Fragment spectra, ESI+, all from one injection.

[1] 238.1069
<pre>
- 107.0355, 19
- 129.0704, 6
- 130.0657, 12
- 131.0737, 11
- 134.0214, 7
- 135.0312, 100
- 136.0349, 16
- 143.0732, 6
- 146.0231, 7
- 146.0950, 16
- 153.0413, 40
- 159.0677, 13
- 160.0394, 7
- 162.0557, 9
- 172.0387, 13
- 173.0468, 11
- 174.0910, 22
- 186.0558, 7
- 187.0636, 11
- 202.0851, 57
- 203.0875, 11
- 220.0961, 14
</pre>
Fragment formulas: 202.0851 C12H12NO2+, 174.0910 C11H12NO+. C12H16NO4+; most likely C12H15NO4 as [M+H]+. No structure assigned. Estimated probability 0.96. RT 3.5 min.

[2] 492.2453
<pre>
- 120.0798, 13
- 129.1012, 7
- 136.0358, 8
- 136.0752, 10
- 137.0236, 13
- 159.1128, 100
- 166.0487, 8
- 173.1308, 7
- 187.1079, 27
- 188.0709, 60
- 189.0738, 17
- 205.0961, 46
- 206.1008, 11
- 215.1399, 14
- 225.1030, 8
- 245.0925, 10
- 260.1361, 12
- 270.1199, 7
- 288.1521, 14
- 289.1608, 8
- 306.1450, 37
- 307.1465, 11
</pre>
Fragment formulas: 205.0961 C11H13N2O2+, 188.0709 C11H10NO2+, 159.1128 C7H15N2O2+. C23H34N5O7+; most likely C23H33N5O7 as [M+H]+. No structure assigned. Estimated probability 0.94. RT 3.6 min.
Ranked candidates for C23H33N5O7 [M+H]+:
- CC(C)C(NC(=O)C(N)CO)C(=O)NC(C(=O)NC(Cc1c[nH]c2ccccc12)C(=O)O)C(C)O (in silico) (0.21)
- other (0.79)

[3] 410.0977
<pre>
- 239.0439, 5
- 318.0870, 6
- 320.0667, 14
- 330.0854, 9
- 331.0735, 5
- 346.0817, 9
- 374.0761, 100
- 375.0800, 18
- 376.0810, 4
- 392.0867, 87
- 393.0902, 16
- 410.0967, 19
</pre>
Peaks explained: 392.0867 C20H14N3O6+, 374.0761 C20H12N3O5+, 346.0817 C19H12N3O4+, 330.0854 C19H12N3O3+, 320.0667 C17H10N3O4+, 318.0870 C18H12N3O3+. C20H16N3O7+; most likely C20H15N3O7 as [M+H]+. No structure assigned. Estimated probability 0.97. RT 4.3 min.

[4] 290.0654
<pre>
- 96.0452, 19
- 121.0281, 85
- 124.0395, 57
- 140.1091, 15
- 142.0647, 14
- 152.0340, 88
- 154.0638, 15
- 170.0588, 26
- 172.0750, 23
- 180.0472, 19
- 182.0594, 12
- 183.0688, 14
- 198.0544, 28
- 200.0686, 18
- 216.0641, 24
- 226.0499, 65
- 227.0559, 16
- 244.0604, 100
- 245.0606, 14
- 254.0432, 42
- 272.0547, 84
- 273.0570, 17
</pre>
Main product ions: 272.0547 C14H10NO5+, 244.0604 C13H10NO4+, 152.0340 C7H6NO3+, 121.0281 C7H5O2+. C14H12NO6+; most likely C14H11NO6 as [M+H]+. No structure assigned. Estimated probability 0.97. RT 4.5 min.

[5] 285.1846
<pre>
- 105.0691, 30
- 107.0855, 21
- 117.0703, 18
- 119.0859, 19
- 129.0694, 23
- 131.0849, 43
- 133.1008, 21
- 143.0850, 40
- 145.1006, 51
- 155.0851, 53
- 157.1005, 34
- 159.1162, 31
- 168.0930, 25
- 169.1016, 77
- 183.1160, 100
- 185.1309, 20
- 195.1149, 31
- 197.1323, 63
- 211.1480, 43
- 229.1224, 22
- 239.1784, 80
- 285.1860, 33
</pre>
Ion formula C19H25O2+; adduct and structure open. Estimated probability 0.99. RT 4.6 min.

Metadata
The study covers: Homo sapiens, Rattus norvegicus
Mass spectrometer: maXis
Preparation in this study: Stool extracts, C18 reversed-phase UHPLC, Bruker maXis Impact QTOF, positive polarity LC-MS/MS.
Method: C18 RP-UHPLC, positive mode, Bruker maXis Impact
Material: stool
Project: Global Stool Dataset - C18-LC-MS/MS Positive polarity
Keywords: Stool
Repository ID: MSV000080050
